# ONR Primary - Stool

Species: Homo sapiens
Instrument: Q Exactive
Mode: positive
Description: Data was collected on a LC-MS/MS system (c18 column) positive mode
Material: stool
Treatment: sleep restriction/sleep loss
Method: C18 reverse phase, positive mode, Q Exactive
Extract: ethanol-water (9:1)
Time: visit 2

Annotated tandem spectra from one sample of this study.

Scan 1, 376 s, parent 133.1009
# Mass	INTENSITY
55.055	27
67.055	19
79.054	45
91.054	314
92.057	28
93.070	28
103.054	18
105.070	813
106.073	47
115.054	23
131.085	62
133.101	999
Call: Ion formula C10H13+; adduct and structure open.
Peaks: 79.054 = C6H7+ loss of C4H6; 91.054 = C7H7+ loss of C3H6; 105.070 = C8H9+ loss of C2H4; 133.101 = C10H13+ (precursor)

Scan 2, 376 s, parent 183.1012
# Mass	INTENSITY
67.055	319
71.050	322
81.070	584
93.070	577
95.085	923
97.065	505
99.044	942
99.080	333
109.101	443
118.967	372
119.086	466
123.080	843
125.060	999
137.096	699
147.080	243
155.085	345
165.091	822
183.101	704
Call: Ion formula C10H15O3+; adduct and structure open.
Peaks: 67.055 = C5H7+ loss of C5H8O3; 71.050 = C4H7O+ loss of C6H8O2; 81.070 = C6H9+ loss of C4H6O3; 93.070 = C7H9+ loss of C3H6O3; 95.085 = C7H11+ loss of C3H4O3; 97.065 = C6H9O+ loss of C4H6O2; 99.044 = C5H7O2+ loss of C5H8O; 99.080 = C6H11O+ loss of C4H4O2; 109.101 = C8H13+ loss of C2H2O3; 119.086 = C9H11+ loss of CH2O2 + H2O; 123.080 = C8H11O+ loss of C2H4O2; 125.060 = C7H9O2+ loss of C3H6O; 137.096 = C9H13O+ loss of CH2O2; 147.080 = C10H11O+ loss of 2 H2O; 165.091 = C10H13O2+ loss of H2O; 183.101 = C10H15O3+ (precursor)

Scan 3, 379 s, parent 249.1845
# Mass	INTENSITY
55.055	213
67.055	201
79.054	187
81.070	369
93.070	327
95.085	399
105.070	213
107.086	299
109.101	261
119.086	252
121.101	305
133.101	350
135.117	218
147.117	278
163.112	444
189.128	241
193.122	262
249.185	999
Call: Ion formula C16H25O2+; adduct and structure open.
Peaks: 55.055 = C4H7+ loss of C12H18O2; 67.055 = C5H7+ loss of C11H18O2; 79.054 = C6H7+ loss of C10H18O2; 81.070 = C6H9+ loss of C10H16O2; 93.070 = C7H9+ loss of C9H16O2; 95.085 = C7H11+ loss of C9H14O2; 105.070 = C8H9+ loss of C8H16O2; 107.086 = C8H11+ loss of C8H14O2; 109.101 = C8H13+ loss of C8H12O2; 119.086 = C9H11+ loss of C7H14O2; 133.101 = C10H13+ loss of C6H12O2; 135.117 = C10H15+ loss of C6H10O2; 147.117 = C11H15+ loss of C5H10O2; 163.112 = C11H15O+ loss of C5H10O; 189.128 = C13H17O+ loss of C3H8O; 193.122 = C12H17O2+ loss of C4H8; 249.185 = C16H25O2+ (precursor)

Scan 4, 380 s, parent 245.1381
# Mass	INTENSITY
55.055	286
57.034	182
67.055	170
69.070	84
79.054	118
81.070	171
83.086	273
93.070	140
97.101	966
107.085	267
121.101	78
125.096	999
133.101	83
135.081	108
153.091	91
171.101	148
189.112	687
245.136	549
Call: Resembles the [M+H]+ spectrum of Diethyl 2-methyl-3-oxosuccinate (CCOC(=O)C(=O)C(C)C(=O)OCC, m/z 203.0914); the precursor differs by +C3H6. 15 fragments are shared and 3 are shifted. That gives C12H20O5 ([M+H]+). The formula is firmer than the structure.
Peaks: 55.055 = C4H7+ loss of C8H14O5; 57.034 = C3H5O+ loss of C9H16O4; 67.055 = C5H7+ loss of C7H14O5; 69.070 = C5H9+ loss of C7H12O5; 79.054 = C6H7+ loss of C6H14O5; 81.070 = C6H9+ loss of C6H12O5; 83.086 = C6H11+ loss of C6H10O5; 93.070 = C7H9+ loss of C5H12O5; 97.101 = C7H13+ loss of C5H8O5; 107.085 = C8H11+ loss of C4H10O5; 125.096 = C8H13O+ loss of C4H8O4; 135.081 = C9H11O+ loss of C3H10O4; 153.091 = C9H13O2+ loss of C3H8O3; 171.101 = C9H15O3+ loss of C3H6O2; 189.112 = C9H17O4+ loss of C3H4O; 245.136 = C12H21O5+ (precursor)

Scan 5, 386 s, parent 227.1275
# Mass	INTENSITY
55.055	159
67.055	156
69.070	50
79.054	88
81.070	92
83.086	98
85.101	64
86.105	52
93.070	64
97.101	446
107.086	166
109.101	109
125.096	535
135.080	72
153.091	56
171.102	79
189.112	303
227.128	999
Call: Ion formula C12H19O4+; adduct and structure open.
Peaks: 55.055 = C4H7+ loss of C8H12O4; 67.055 = C5H7+ loss of C7H12O4; 69.070 = C5H9+ loss of C7H10O4; 79.054 = C6H7+ loss of C6H12O4; 81.070 = C6H9+ loss of C6H10O4; 83.086 = C6H11+ loss of C6H8O4; 85.101 = C6H13+ loss of C6H6O4; 93.070 = C7H9+ loss of C5H10O4; 97.101 = C7H13+ loss of C5H6O4; 107.086 = C8H11+ loss of C4H8O4; 109.101 = C8H13+ loss of C4H6O4; 125.096 = C8H13O+ loss of C4H6O3; 135.080 = C9H11O+ loss of C3H8O3; 153.091 = C9H13O2+ loss of C3H6O2; 171.102 = C9H15O3+ loss of C3H4O; 189.112 = C9H17O4+ loss of C3H2; 227.128 = C12H19O4+ (precursor)

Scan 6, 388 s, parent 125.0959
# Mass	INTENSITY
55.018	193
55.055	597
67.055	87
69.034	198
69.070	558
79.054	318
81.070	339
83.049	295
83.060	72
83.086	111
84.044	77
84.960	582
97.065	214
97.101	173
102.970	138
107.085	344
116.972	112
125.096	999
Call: Ion formula C8H13O+; adduct and structure open.
Peaks: 55.018 = C3H3O+ loss of C5H10; 55.055 = C4H7+ loss of C4H6O; 67.055 = C5H7+ loss of C3H6O; 69.034 = C4H5O+ loss of C4H8; 69.070 = C5H9+ loss of C3H4O; 79.054 = C6H7+ loss of C2H6O; 81.070 = C6H9+ loss of C2H4O; 83.049 = C5H7O+ loss of C3H6; 83.086 = C6H11+ loss of C2H2O; 97.065 = C6H9O+ loss of C2H4; 97.101 = C7H13+ loss of CO; 107.085 = C8H11+ loss of H2O; 125.096 = C8H13O+ (precursor)

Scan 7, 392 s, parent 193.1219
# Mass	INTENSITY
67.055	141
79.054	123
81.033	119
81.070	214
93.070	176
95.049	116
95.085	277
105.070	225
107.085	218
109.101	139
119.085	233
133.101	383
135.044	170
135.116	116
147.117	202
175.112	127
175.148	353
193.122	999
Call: Ion formula C12H17O2+; adduct and structure open.
Peaks: 67.055 = C5H7+ loss of C7H10O2; 79.054 = C6H7+ loss of C6H10O2; 81.033 = C5H5O+ loss of C7H12O; 81.070 = C6H9+ loss of C6H8O2; 93.070 = C7H9+ loss of C5H8O2; 95.049 = C6H7O+ loss of C6H10O; 95.085 = C7H11+ loss of C5H6O2; 105.070 = C8H9+ loss of C4H8O2; 107.085 = C8H11+ loss of C4H6O2; 109.101 = C8H13+ loss of C4H4O2; 119.085 = C9H11+ loss of C3H6O2; 133.101 = C10H13+ loss of C2H4O2; 135.044 = C8H7O2+ loss of C4H10; 135.116 = C10H15+ loss of C2H2O2; 147.117 = C11H15+ loss of CH2O2; 175.112 = C12H15O+ loss of H2O; 193.122 = C12H17O2+ (precursor)

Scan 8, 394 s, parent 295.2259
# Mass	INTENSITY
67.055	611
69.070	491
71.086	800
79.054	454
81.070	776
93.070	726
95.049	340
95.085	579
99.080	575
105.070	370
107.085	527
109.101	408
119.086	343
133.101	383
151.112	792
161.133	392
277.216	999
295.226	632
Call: Ion formula C18H31O3+; adduct and structure open.
Peaks: 67.055 = C5H7+; 69.070 = C5H9+; 71.086 = C5H11+; 79.054 = C6H7+; 81.070 = C6H9+; 93.070 = C7H9+; 95.049 = C6H7O+; 95.085 = C7H11+; 99.080 = C6H11O+ loss of C12H20O2; 105.070 = C8H9+ loss of C10H22O3; 107.085 = C8H11+ loss of C10H20O3; 109.101 = C8H13+ loss of C10H18O3; 119.086 = C9H11+ loss of C9H20O3; 133.101 = C10H13+ loss of C8H18O3; 151.112 = C10H15O+ loss of C8H16O2; 161.133 = C12H17+ loss of C6H14O3; 277.216 = C18H29O2+ loss of H2O; 295.226 = C18H31O3+ (precursor)

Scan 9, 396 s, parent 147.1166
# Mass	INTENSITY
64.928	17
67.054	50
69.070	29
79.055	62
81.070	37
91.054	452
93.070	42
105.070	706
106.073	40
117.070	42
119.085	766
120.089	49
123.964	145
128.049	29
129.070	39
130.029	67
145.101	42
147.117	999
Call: Ion formula C11H15+; adduct and structure open.
Peaks: 67.054 = C5H7+ loss of C6H8; 79.055 = C6H7+ loss of C5H8; 81.070 = C6H9+ loss of C5H6; 91.054 = C7H7+ loss of C4H8; 93.070 = C7H9+ loss of C4H6; 105.070 = C8H9+ loss of C3H6; 117.070 = C9H9+ loss of C2H6; 119.085 = C9H11+ loss of C2H4; 147.117 = C11H15+ (precursor)

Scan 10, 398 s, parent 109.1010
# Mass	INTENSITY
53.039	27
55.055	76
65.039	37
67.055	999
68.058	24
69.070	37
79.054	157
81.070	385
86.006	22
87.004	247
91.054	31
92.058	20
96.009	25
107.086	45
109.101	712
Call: Ion formula C8H13+; adduct and structure open. May be an in-source fragment.
Peaks: 55.055 = C4H7+ loss of C4H6; 67.055 = C5H7+ loss of C3H6; 79.054 = C6H7+ loss of C2H6; 81.070 = C6H9+ loss of C2H4; 109.101 = C8H13+ (precursor)

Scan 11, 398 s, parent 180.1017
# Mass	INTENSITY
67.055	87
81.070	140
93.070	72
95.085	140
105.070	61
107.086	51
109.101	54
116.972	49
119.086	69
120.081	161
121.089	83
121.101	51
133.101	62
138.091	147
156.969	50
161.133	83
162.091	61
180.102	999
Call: Ion formula probably C10H14NO2+.
Peaks: 67.055 = C5H7+ loss of C5H7NO2; 81.070 = C6H9+ loss of C4H5NO2; 93.070 = C7H9+ loss of C3H5NO2; 95.085 = C7H11+ loss of C3H3NO2; 105.070 = C8H9+ loss of C2H5NO2; 107.086 = C8H11+ loss of C2H3NO2; 109.101 = C8H13+ loss of C2HNO2; 119.086 = C9H11+ loss of CH3NO2; 120.081 = C8H10N+ loss of C2H4O2; 138.091 = C8H12NO+ loss of C2H2O; 162.091 = C10H12NO+ loss of H2O; 180.102 = C10H14NO2+ (precursor)

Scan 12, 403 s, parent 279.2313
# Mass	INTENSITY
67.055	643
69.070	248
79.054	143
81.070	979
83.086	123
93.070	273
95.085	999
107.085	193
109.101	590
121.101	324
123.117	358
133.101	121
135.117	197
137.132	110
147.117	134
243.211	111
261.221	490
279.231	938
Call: Ion formula C18H31O2+; adduct and structure open. Class: Fatty Acyls.
Peaks: 67.055 = C5H7+; 69.070 = C5H9+; 79.054 = C6H7+; 81.070 = C6H9+ loss of C12H22O2; 83.086 = C6H11+ loss of C12H20O2; 93.070 = C7H9+ loss of C11H22O2; 95.085 = C7H11+ loss of C11H20O2; 107.085 = C8H11+ loss of C10H20O2; 109.101 = C8H13+ loss of C10H18O2; 123.117 = C9H15+ loss of C9H16O2; 133.101 = C10H13+ loss of C8H18O2; 135.117 = C10H15+ loss of C8H16O2; 137.132 = C10H17+ loss of C8H14O2; 147.117 = C11H15+ loss of C7H16O2; 243.211 = C18H27+ loss of 2 H2O; 261.221 = C18H29O+ loss of H2O; 279.231 = C18H31O2+ (precursor)

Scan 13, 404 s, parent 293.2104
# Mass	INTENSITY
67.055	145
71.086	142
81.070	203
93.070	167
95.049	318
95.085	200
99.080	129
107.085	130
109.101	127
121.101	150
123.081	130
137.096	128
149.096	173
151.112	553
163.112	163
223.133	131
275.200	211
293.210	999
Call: Ion formula C18H29O3+; adduct and structure open.
Peaks: 67.055 = C5H7+; 71.086 = C5H11+; 81.070 = C6H9+; 93.070 = C7H9+; 95.049 = C6H7O+ loss of C12H22O2; 95.085 = C7H11+ loss of C11H18O3; 99.080 = C6H11O+ loss of C12H18O2; 107.085 = C8H11+ loss of C10H18O3; 109.101 = C8H13+ loss of C10H16O3; 123.081 = C8H11O+ loss of C10H18O2; 137.096 = C9H13O+ loss of C9H16O2; 149.096 = C10H13O+ loss of C8H16O2; 151.112 = C10H15O+ loss of C8H14O2; 163.112 = C11H15O+ loss of C7H14O2; 223.133 = C13H19O3+ loss of C5H10; 275.200 = C18H27O2+ loss of H2O; 293.210 = C18H29O3+ (precursor)

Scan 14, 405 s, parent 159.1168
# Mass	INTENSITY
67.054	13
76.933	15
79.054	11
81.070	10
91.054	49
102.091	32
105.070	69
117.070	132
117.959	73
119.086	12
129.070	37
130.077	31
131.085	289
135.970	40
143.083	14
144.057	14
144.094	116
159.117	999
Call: Ion formula C12H15+; adduct and structure open.
Peaks: 67.054 = C5H7+ loss of C7H8; 91.054 = C7H7+ loss of C5H8; 105.070 = C8H9+ loss of C4H6; 117.070 = C9H9+ loss of C3H6; 119.086 = C9H11+ loss of C3H4; 129.070 = C10H9+ loss of C2H6; 130.077 = C10H10+•; 131.085 = C10H11+ loss of C2H4; 144.094 = C11H12+•; 159.117 = C12H15+ (precursor)

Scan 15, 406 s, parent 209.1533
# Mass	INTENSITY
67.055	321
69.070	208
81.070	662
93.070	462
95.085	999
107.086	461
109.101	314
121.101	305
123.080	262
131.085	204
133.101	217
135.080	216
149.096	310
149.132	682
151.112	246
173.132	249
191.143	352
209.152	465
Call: Ion formula C13H21O2+; adduct and structure open.
Peaks: 67.055 = C5H7+ loss of C8H14O2; 69.070 = C5H9+ loss of C8H12O2; 81.070 = C6H9+ loss of C7H12O2; 93.070 = C7H9+ loss of C6H12O2; 95.085 = C7H11+ loss of C6H10O2; 107.086 = C8H11+ loss of C5H10O2; 109.101 = C8H13+ loss of C5H8O2; 123.080 = C8H11O+ loss of C5H10O; 131.085 = C10H11+ loss of C3H10O2; 133.101 = C10H13+ loss of C3H8O2; 135.080 = C9H11O+ loss of C4H10O; 149.096 = C10H13O+ loss of C3H8O; 149.132 = C11H17+ loss of C2H4O2; 151.112 = C10H15O+ loss of C3H6O; 173.132 = C13H17+ loss of 2 H2O; 191.143 = C13H19O+ loss of H2O; 209.152 = C13H21O2+ (precursor)

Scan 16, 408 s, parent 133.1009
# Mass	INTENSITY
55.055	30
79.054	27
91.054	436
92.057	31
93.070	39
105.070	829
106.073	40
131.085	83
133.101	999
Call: Ion formula C10H13+; adduct and structure open.
Peaks: 91.054 = C7H7+ loss of C3H6; 93.070 = C7H9+ loss of C3H4; 105.070 = C8H9+ loss of C2H4; 133.101 = C10H13+ (precursor)

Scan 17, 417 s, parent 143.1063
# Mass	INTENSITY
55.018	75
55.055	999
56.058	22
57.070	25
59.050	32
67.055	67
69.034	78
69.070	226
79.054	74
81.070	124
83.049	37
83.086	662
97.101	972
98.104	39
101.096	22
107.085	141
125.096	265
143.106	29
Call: Likely formula C8H14O2 ([M+H]+, ion C8H15O2+).
Peaks: 55.018 = C3H3O+ loss of C5H12O; 55.055 = C4H7+ loss of C4H8O2; 67.055 = C5H7+ loss of C3H8O2; 69.034 = C4H5O+ loss of C4H10O; 69.070 = C5H9+ loss of C3H6O2; 79.054 = C6H7+ loss of C2H8O2; 81.070 = C6H9+ loss of C2H6O2; 83.086 = C6H11+ loss of C2H4O2; 97.101 = C7H13+ loss of CH2O2; 107.085 = C8H11+ loss of 2 H2O; 125.096 = C8H13O+ loss of H2O; 143.106 = C8H15O2+ (precursor)
Structure candidates for C8H14O2 [M+H]+, most likely first: CCCC1CCCC(=O)O1: 0.26; gamma-Octanolactone, CCCCC1CCC(=O)O1: 0.13; 6,6-dimethyloxepan-2-one, CC1(C)CCCC(=O)OC1: 0.03; none of these: 0.58

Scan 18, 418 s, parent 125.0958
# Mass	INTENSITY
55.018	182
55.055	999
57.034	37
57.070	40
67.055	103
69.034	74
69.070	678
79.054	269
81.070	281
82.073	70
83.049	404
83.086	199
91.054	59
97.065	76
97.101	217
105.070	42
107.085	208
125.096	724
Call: Ion formula C8H13O+; adduct and structure open.
Peaks: 55.018 = C3H3O+ loss of C5H10; 55.055 = C4H7+ loss of C4H6O; 67.055 = C5H7+ loss of C3H6O; 69.034 = C4H5O+ loss of C4H8; 69.070 = C5H9+ loss of C3H4O; 79.054 = C6H7+ loss of C2H6O; 81.070 = C6H9+ loss of C2H4O; 83.049 = C5H7O+ loss of C3H6; 83.086 = C6H11+ loss of C2H2O; 91.054 = C7H7+ loss of CH6O; 97.065 = C6H9O+ loss of C2H4; 97.101 = C7H13+ loss of CO; 107.085 = C8H11+ loss of H2O; 125.096 = C8H13O+ (precursor)

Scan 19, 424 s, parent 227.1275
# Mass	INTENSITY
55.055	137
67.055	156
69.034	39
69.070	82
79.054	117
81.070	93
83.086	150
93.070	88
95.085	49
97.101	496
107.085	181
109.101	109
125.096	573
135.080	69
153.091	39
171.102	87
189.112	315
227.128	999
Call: Ion formula C12H19O4+; adduct and structure open.
Peaks: 55.055 = C4H7+ loss of C8H12O4; 67.055 = C5H7+ loss of C7H12O4; 69.034 = C4H5O+ loss of C8H14O3; 69.070 = C5H9+ loss of C7H10O4; 79.054 = C6H7+ loss of C6H12O4; 81.070 = C6H9+ loss of C6H10O4; 83.086 = C6H11+ loss of C6H8O4; 93.070 = C7H9+ loss of C5H10O4; 95.085 = C7H11+ loss of C5H8O4; 97.101 = C7H13+ loss of C5H6O4; 107.085 = C8H11+ loss of C4H8O4; 109.101 = C8H13+ loss of C4H6O4; 125.096 = C8H13O+ loss of C4H6O3; 135.080 = C9H11O+ loss of C3H8O3; 153.091 = C9H13O2+ loss of C3H6O2; 171.102 = C9H15O3+ loss of C3H4O; 189.112 = C9H17O4+ loss of C3H2; 227.128 = C12H19O4+ (precursor)

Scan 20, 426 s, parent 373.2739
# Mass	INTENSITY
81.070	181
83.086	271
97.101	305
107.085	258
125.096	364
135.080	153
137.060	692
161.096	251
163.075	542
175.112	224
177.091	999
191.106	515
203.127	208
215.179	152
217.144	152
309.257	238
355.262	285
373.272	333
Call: Ion formula C24H37O3+; adduct and structure open.
Peaks: 81.070 = C6H9+; 83.086 = C6H11+; 97.101 = C7H13+; 107.085 = C8H11+; 125.096 = C8H13O+; 135.080 = C9H11O+; 137.060 = C8H9O2+; 161.096 = C11H13O+; 163.075 = C10H11O2+; 175.112 = C12H15O+ loss of C12H22O2; 177.091 = C11H13O2+ loss of C13H24O; 191.106 = C12H15O2+ loss of C12H22O; 215.179 = C16H23+ loss of C8H14O3; 309.257 = C23H33+ loss of CH2O2 + H2O; 355.262 = C24H35O2+ loss of H2O; 373.272 = C24H37O3+ (precursor)

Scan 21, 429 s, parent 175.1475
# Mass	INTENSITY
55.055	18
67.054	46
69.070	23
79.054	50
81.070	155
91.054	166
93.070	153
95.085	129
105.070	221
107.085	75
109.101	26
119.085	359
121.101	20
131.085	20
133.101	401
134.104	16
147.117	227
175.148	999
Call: Ion formula C13H19+; adduct and structure open. May be an in-source fragment.
Peaks: 55.055 = C4H7+ loss of C9H12; 67.054 = C5H7+ loss of C8H12; 69.070 = C5H9+ loss of C8H10; 79.054 = C6H7+ loss of C7H12; 81.070 = C6H9+ loss of C7H10; 91.054 = C7H7+ loss of C6H12; 93.070 = C7H9+ loss of C6H10; 95.085 = C7H11+ loss of C6H8; 105.070 = C8H9+ loss of C5H10; 107.085 = C8H11+ loss of C5H8; 109.101 = C8H13+ loss of C5H6; 119.085 = C9H11+ loss of C4H8; 131.085 = C10H11+ loss of C3H8; 133.101 = C10H13+ loss of C3H6; 147.117 = C11H15+ loss of C2H4; 175.148 = C13H19+ (precursor)

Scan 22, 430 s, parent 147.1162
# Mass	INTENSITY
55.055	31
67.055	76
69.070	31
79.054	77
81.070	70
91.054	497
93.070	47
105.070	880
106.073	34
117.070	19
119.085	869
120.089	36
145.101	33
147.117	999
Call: Ion formula C11H15+; adduct and structure open.
Peaks: 67.055 = C5H7+ loss of C6H8; 79.054 = C6H7+ loss of C5H8; 81.070 = C6H9+ loss of C5H6; 91.054 = C7H7+ loss of C4H8; 93.070 = C7H9+ loss of C4H6; 105.070 = C8H9+ loss of C3H6; 119.085 = C9H11+ loss of C2H4; 147.117 = C11H15+ (precursor)

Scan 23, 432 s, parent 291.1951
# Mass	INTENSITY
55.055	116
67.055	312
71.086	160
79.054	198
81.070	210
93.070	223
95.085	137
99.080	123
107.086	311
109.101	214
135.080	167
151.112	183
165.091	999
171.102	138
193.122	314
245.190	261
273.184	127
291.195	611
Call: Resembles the [M+H-H2O]+ spectrum of FA 18:3;O (m/z 277.2162); the precursor differs by +O -H2. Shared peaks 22, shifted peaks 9. That gives C18H27O3+. Treat the relationship as a lead only.
Peaks: 55.055 = C4H7+; 67.055 = C5H7+; 71.086 = C5H11+; 79.054 = C6H7+; 81.070 = C6H9+; 93.070 = C7H9+ loss of C11H18O3; 95.085 = C7H11+ loss of C11H16O3; 99.080 = C6H11O+ loss of C12H16O2; 107.086 = C8H11+ loss of C10H16O3; 109.101 = C8H13+ loss of C10H14O3; 135.080 = C9H11O+ loss of C9H16O2; 151.112 = C10H15O+ loss of C8H12O2; 165.091 = C10H13O2+ loss of C8H14O; 193.122 = C12H17O2+ loss of C6H10O; 273.184 = C18H25O2+ loss of H2O; 291.195 = C18H27O3+ (precursor)

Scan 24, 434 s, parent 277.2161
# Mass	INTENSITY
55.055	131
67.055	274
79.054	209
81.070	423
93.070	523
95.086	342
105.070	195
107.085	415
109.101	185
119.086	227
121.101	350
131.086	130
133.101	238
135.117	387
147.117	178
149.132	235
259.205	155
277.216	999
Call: Ion formula C18H29O2+; adduct and structure open.
Peaks: 55.055 = C4H7+; 67.055 = C5H7+; 79.054 = C6H7+ loss of C12H22O2; 81.070 = C6H9+ loss of C12H20O2; 93.070 = C7H9+ loss of C11H20O2; 95.086 = C7H11+ loss of C11H18O2; 105.070 = C8H9+ loss of C10H20O2; 107.085 = C8H11+ loss of C10H18O2; 109.101 = C8H13+ loss of C10H16O2; 119.086 = C9H11+ loss of C9H18O2; 131.086 = C10H11+ loss of C8H18O2; 133.101 = C10H13+ loss of C8H16O2; 135.117 = C10H15+ loss of C8H14O2; 147.117 = C11H15+ loss of C7H14O2; 149.132 = C11H17+ loss of C7H12O2; 259.205 = C18H27O+ loss of H2O; 277.216 = C18H29O2+ (precursor)

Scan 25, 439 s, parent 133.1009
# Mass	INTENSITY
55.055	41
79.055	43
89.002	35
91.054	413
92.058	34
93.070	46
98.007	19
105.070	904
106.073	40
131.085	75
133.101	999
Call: Ion formula C10H13+; adduct and structure open.
Peaks: 55.055 = C4H7+ loss of C6H6; 79.055 = C6H7+ loss of C4H6; 91.054 = C7H7+ loss of C3H6; 93.070 = C7H9+ loss of C3H4; 105.070 = C8H9+ loss of C2H4; 133.101 = C10H13+ (precursor)

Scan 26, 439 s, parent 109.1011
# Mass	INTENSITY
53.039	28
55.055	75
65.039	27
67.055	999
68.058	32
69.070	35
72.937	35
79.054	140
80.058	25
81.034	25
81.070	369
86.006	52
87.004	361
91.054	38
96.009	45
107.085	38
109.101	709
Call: Ion formula C8H13+; adduct and structure open.
Peaks: 55.055 = C4H7+ loss of C4H6; 67.055 = C5H7+ loss of C3H6; 79.054 = C6H7+ loss of C2H6; 81.070 = C6H9+ loss of C2H4; 109.101 = C8H13+ (precursor)

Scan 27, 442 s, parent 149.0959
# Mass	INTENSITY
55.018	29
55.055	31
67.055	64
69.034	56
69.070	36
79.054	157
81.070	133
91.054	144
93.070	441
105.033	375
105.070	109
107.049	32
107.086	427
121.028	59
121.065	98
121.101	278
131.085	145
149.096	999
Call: Ion formula C10H13O+; adduct and structure open.
Peaks: 55.018 = C3H3O+ loss of C7H10; 55.055 = C4H7+ loss of C6H6O; 67.055 = C5H7+ loss of C5H6O; 69.034 = C4H5O+ loss of C6H8; 69.070 = C5H9+ loss of C5H4O; 79.054 = C6H7+ loss of C4H6O; 81.070 = C6H9+ loss of C4H4O; 91.054 = C7H7+ loss of C3H6O; 93.070 = C7H9+ loss of C3H4O; 105.033 = C7H5O+ loss of C3H8; 105.070 = C8H9+ loss of C2H4O; 107.049 = C7H7O+ loss of C3H6; 107.086 = C8H11+ loss of C2H2O; 121.065 = C8H9O+ loss of C2H4; 131.085 = C10H11+ loss of H2O; 149.096 = C10H13O+ (precursor)

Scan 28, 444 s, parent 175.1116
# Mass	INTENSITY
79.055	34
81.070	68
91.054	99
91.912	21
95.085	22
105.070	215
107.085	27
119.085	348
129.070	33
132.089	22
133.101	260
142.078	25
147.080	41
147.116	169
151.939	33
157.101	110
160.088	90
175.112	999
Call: Ion formula C12H15O+; adduct and structure open.
Peaks: 79.055 = C6H7+ loss of C6H8O; 81.070 = C6H9+ loss of C6H6O; 91.054 = C7H7+ loss of C5H8O; 95.085 = C7H11+ loss of C5H4O; 105.070 = C8H9+ loss of C4H6O; 107.085 = C8H11+ loss of C4H4O; 119.085 = C9H11+ loss of C3H4O; 129.070 = C10H9+ loss of C2H6O; 133.101 = C10H13+ loss of C2H2O; 147.080 = C10H11O+ loss of C2H4; 147.116 = C11H15+ loss of CO; 157.101 = C12H13+ loss of H2O; 160.088 = C11H12O+•; 175.112 = C12H15O+ (precursor)

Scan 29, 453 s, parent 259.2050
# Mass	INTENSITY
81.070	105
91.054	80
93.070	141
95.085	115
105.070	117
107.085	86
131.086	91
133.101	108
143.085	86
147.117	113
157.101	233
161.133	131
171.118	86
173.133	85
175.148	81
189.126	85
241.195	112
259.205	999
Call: Ion formula C18H27O+; adduct and structure open. Class: Fatty Acyls.
Peaks: 81.070 = C6H9+ loss of C12H18O; 91.054 = C7H7+ loss of C11H20O; 93.070 = C7H9+ loss of C11H18O; 95.085 = C7H11+ loss of C11H16O; 105.070 = C8H9+ loss of C10H18O; 107.085 = C8H11+ loss of C10H16O; 131.086 = C10H11+ loss of C8H16O; 133.101 = C10H13+ loss of C8H14O; 143.085 = C11H11+ loss of C7H16O; 147.117 = C11H15+ loss of C7H12O; 157.101 = C12H13+ loss of C6H14O; 161.133 = C12H17+ loss of C6H10O; 173.133 = C13H17+ loss of C5H10O; 175.148 = C13H19+ loss of C5H8O; 241.195 = C18H25+ loss of H2O; 259.205 = C18H27O+ (precursor)
